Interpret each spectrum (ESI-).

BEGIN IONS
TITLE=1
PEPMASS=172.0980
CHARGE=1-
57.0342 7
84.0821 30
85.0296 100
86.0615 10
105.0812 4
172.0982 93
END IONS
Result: Likely formula C8H15NO3 ([M-H]-, ion C8H14NO3-). Confidence 0.99. Observed at 5.5 min. Energy setting: 37.
Peaks:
- m/z 172.0982 precursor
- m/z 86.0615 C4H8NO- (loss of C4H6O2)
- m/z 85.0296 C4H5O2- (loss of C4H9NO)
- m/z 84.0821 C5H10N- (loss of C3H4O3)
- m/z 57.0342 C3H5O-
Ranked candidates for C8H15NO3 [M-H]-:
- CC(C)(C(=O)O)N1CCOCC1: 0.33
- something else: 0.67

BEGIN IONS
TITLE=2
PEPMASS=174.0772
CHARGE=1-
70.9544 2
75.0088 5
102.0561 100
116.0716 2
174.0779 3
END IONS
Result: Likely formula C7H13NO4 ([M-H]-, ion C7H12NO4-). Confidence 0.98. Observed at 6.0 min. Energy setting: 37.
Peaks:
- m/z 174.0779 precursor
- m/z 102.0561 C4H8NO2- (loss of C3H4O2)
- m/z 75.0088 C2H3O3- (loss of C5H9NO)

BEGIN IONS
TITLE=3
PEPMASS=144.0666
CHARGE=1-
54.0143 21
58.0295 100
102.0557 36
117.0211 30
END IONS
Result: Likely formula C6H11NO3 ([M-H]-, ion C6H10NO3-). Confidence 0.99. Observed at 5.7 min. Energy setting: 37.
Peaks:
- m/z 102.0557 C4H8NO2- (loss of C2H2O)
- m/z 58.0295 C2H4NO- (loss of C4H6O2)
Ranked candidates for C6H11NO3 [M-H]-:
- 4-acetamidobutanoate, CC(=O)NCCCC(=O)O: 0.31
- 3-acetamidobutanoic acid, CC(=O)NC(C)CC(=O)O: 0.12
- 2-acetamidobutanoic acid, CCC(NC(C)=O)C(=O)O: 0.06
- something else: 0.51

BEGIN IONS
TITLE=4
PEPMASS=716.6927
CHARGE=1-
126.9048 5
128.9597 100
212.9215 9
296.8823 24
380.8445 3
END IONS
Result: No annotation. Observed at 5.6 min. Energy setting: 37.

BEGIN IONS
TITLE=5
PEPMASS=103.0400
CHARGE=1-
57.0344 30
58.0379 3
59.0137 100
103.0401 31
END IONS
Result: Ion formula C4H7O3-; adduct and structure open. Confidence 1.00. Observed at 5.2 min. Energy setting: 37.
Peaks:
- m/z 103.0401 precursor
- m/z 59.0137 C2H3O2- (loss of C2H4O)
- m/z 57.0344 C3H5O- (loss of CH2O2)

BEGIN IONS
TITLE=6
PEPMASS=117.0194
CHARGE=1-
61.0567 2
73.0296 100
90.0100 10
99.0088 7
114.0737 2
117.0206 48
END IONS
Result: Likely formula C4H6O4 ([M-H]-, ion C4H5O4-). Confidence 0.99. Observed at 6.8 min. Energy setting: 37.
Peaks:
- m/z 117.0206 precursor
- m/z 99.0088 C4H3O3- (loss of H2O)
- m/z 73.0296 C3H5O2- (loss of CO2)
Ranked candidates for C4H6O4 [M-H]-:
- Succinic acid, O=C(O)CCC(=O)O: 0.30
- Methylmalonic acid, CC(C(=O)O)C(=O)O: 0.04
- something else: 0.66

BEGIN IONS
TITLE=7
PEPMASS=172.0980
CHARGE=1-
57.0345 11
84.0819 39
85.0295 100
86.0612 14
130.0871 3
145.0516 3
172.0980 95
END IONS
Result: Likely formula C8H15NO3 ([M-H]-, ion C8H14NO3-). Confidence 0.99. Observed at 5.9 min. Energy setting: 37.
Peaks:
- m/z 172.0980 precursor
- m/z 86.0612 C4H8NO- (loss of C4H6O2)
- m/z 85.0295 C4H5O2- (loss of C4H9NO)
- m/z 84.0819 C5H10N- (loss of C3H4O3)
- m/z 57.0345 C3H5O-
Ranked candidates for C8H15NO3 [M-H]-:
- CC(C)(C(=O)O)N1CCOCC1: 0.33
- something else: 0.67

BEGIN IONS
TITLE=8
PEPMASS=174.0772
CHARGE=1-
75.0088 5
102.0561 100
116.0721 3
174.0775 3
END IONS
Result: Likely formula C7H13NO4 ([M-H]-, ion C7H12NO4-). Confidence 0.98. Observed at 5.2 min. Energy setting: 37.
Peaks:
- m/z 174.0775 precursor
- m/z 102.0561 C4H8NO2- (loss of C3H4O2)
- m/z 75.0088 C2H3O3- (loss of C5H9NO)

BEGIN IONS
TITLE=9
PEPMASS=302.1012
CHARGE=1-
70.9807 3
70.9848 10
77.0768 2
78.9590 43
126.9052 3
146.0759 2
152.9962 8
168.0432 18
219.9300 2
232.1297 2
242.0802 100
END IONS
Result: Ion formula C9H21NO8P-; adduct and structure open. Confidence 1.00. Observed at 5.3 min. Energy setting: 37.
Peaks:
- m/z 242.0802 C7H17NO6P- (loss of C2H4O2)
- m/z 168.0432 C4H11NO4P-
- m/z 152.9962 C3H6O5P-
- m/z 78.9590 O3P-
Ranked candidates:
- Glycero-3-phosphocholine, C[N+](C)(C)CCOP(=O)([O-])OCC(O)CO as [M+HCOO]-: 0.28
- CN(C)CCOP(=O)(O)OCC(O)CO as [M+CH3COO]-: 0.09
- beta-glycerylphosphocholine, C[N+](C)(C)CCOP(=O)([O-])OC(CO)CO as [M+HCOO]-: 0.05
- something else: 0.58

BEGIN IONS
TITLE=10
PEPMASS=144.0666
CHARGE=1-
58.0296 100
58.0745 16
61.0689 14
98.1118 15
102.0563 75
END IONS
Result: Likely formula C6H11NO3 ([M-H]-, ion C6H10NO3-). Class: Carboxylic acids and derivatives. Confidence 0.99. Observed at 5.3 min. Energy setting: 37.
Peaks:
- m/z 102.0563 C4H8NO2- (loss of C2H2O)
- m/z 58.0296 C2H4NO- (loss of C4H6O2)
Ranked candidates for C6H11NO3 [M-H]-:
- 4-acetamidobutanoate, CC(=O)NCCCC(=O)O: 0.48
- 2-acetamidobutanoic acid, CCC(NC(C)=O)C(=O)O: 0.08
- something else: 0.44

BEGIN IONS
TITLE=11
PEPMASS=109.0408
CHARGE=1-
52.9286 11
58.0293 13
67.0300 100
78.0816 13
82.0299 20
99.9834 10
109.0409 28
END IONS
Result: Likely formula C5H6N2O ([M-H]-, ion C5H5N2O-). Confidence 0.97. Observed at 6.1 min. Energy setting: 37.
Peaks:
- m/z 109.0409 precursor
- m/z 82.0299 C4H4NO- (loss of HCN)
- m/z 67.0300 C3H3N2- (loss of C2H2O)
Ranked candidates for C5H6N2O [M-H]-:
- N-[(Z)-2-cyanoethenyl]acetamide, CC(=O)NC=CC#N: 0.30
- N-(1-cyanoethenyl)acetamide, C=C(C#N)NC(C)=O: 0.12
- 1-Acetylimidazole, CC(=O)n1ccnc1: 0.04
- something else: 0.54

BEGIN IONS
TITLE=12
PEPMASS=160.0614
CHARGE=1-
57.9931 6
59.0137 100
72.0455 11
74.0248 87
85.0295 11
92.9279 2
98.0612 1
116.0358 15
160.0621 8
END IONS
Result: Likely formula C6H11NO4 ([M-H]-, ion C6H10NO4-). Confidence 0.97. Observed at 6.8 min. Energy setting: 37.
Peaks:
- m/z 160.0621 precursor
- m/z 116.0358 C4H6NO3- (loss of C2H4O)
- m/z 85.0295 C4H5O2- (loss of C2H5NO2)
- m/z 74.0248 C2H4NO2- (loss of C4H6O2)
- m/z 72.0455 C3H6NO- (loss of C3H4O3)
- m/z 59.0137 C2H3O2-
- m/z 57.9931 CNO2-
Ranked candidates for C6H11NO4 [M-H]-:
- 4-[acetyl(hydroxy)amino]butanoic acid, CC(=O)N(O)CCCC(=O)O: 0.26
- something else: 0.74

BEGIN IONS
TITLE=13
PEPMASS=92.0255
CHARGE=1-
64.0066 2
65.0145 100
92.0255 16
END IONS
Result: Likely formula C4H3N3 ([M-H]-, ion C4H2N3-). Confidence 0.99. Observed at 5.0 min. Energy setting: 37.
Peaks:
- m/z 92.0255 precursor
- m/z 65.0145 C3HN2- (loss of HCN)
Ranked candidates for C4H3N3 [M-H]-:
- 2-(aminomethylidene)propanedinitrile, N#CC(C#N)=CN: 0.47
- 2-aminobut-2-enedinitrile, N#CC=C(N)C#N: 0.05
- 1H-pyrazole-4-carbonitrile, N#Cc1cn[nH]c1: 0.04
- something else: 0.44

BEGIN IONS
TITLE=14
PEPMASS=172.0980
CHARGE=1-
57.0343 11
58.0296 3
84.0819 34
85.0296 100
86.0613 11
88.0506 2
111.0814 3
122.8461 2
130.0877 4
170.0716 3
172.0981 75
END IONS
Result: Likely formula C8H15NO3 ([M-H]-, ion C8H14NO3-). Confidence 0.99. Observed at 5.1 min. Energy setting: 37.
Peaks:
- m/z 172.0981 precursor
- m/z 86.0613 C4H8NO- (loss of C4H6O2)
- m/z 85.0296 C4H5O2- (loss of C4H9NO)
- m/z 84.0819 C5H10N- (loss of C3H4O3)
- m/z 57.0343 C3H5O-
Ranked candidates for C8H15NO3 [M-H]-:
- CC(C)(C(=O)O)N1CCOCC1: 0.33
- something else: 0.67

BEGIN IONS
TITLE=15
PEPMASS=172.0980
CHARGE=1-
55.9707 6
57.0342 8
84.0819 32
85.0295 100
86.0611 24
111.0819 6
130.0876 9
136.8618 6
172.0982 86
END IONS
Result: Ion formula C8H14NO3-; adduct and structure open. Confidence 1.00. Observed at 6.9 min. Energy setting: 37.
Peaks:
- m/z 172.0982 precursor
- m/z 130.0876 C6H12NO2- (loss of C2H2O)
- m/z 111.0819 C7H11O- (loss of CH3NO2)
- m/z 86.0611 C4H8NO- (loss of C4H6O2)
- m/z 85.0295 C4H5O2- (loss of C4H9NO)
- m/z 84.0819 C5H10N- (loss of C3H4O3)
- m/z 57.0342 C3H5O-

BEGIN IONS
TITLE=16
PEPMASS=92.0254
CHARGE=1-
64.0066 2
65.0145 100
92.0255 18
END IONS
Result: Likely formula C4H3N3 ([M-H]-, ion C4H2N3-). Confidence 0.99. Observed at 5.4 min. Energy setting: 37.
Peaks:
- m/z 92.0255 precursor
- m/z 65.0145 C3HN2- (loss of HCN)
Ranked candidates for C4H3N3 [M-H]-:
- 2-(aminomethylidene)propanedinitrile, N#CC(C#N)=CN: 0.47
- 2-aminobut-2-enedinitrile, N#CC=C(N)C#N: 0.05
- 1H-pyrazole-4-carbonitrile, N#Cc1cn[nH]c1: 0.04
- something else: 0.44

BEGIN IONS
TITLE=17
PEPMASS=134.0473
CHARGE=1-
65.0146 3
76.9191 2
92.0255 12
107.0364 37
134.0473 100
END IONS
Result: Ion formula C5H4N5-; adduct and structure open. Confidence 1.00. Observed at 5.2 min. Energy setting: 37.
Peaks:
- m/z 134.0473 precursor
- m/z 107.0364 C4H3N4- (loss of HCN)
- m/z 92.0255 C4H2N3- (loss of CH2N2)
- m/z 65.0146 C3HN2- (loss of C2H3N3)

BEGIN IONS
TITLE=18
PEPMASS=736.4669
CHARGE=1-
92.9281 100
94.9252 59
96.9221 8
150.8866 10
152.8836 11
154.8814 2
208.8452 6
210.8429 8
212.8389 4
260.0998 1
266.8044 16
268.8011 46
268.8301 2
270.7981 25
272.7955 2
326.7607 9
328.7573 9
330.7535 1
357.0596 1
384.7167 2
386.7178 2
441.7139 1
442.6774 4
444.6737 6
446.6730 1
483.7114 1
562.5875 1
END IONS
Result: Unknown. Observed at 6.8 min. Energy setting: 37.

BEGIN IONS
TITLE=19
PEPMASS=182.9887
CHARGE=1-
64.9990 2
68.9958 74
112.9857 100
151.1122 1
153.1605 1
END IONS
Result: Ion formula C3HF6O2-; adduct and structure open. Confidence 0.93. Observed at 6.0 min. Energy setting: 37.
Peaks:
- m/z 112.9857 C2F3O2- (loss of CHF3)
- m/z 68.9958 CF3-

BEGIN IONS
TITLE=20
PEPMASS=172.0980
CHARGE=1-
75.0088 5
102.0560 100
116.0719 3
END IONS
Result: Likely formula C8H15NO3 ([M-H]-, ion C8H14NO3-). Confidence 0.98. Observed at 5.6 min. Energy setting: 37.
Peaks:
- m/z 102.0560 C4H8NO2- (loss of C4H6O)
- m/z 75.0088 C2H3O3- (loss of C6H11N)

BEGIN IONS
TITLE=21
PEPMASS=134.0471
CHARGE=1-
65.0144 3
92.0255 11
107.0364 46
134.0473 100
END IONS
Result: Ion formula C5H4N5-; adduct and structure open. Confidence 1.00. Observed at 6.1 min. Energy setting: 37.
Peaks:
- m/z 134.0473 precursor
- m/z 107.0364 C4H3N4- (loss of HCN)
- m/z 92.0255 C4H2N3- (loss of CH2N2)
- m/z 65.0144 C3HN2- (loss of C2H3N3)

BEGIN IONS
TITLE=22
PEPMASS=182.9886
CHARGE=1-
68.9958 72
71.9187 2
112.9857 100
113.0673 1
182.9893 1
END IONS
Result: Ion formula C3HF6O2-; adduct and structure open. Confidence 0.92. Observed at 5.1 min. Energy setting: 37.
Peaks:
- m/z 182.9893 precursor
- m/z 112.9857 C2F3O2- (loss of CHF3)
- m/z 68.9958 CF3-

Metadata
Organism: Mus musculus
Instrument: Thermo Q Exactive Plus Orbitrap
Time: 60 min after glutamine
Treatment: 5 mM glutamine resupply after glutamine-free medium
Material: primary hepatocytes
Genotype: GLS2 knockout
This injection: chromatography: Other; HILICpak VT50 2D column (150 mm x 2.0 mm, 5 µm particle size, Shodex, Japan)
Study: GLS2KO vs WT mouse hepatocytes
Accession: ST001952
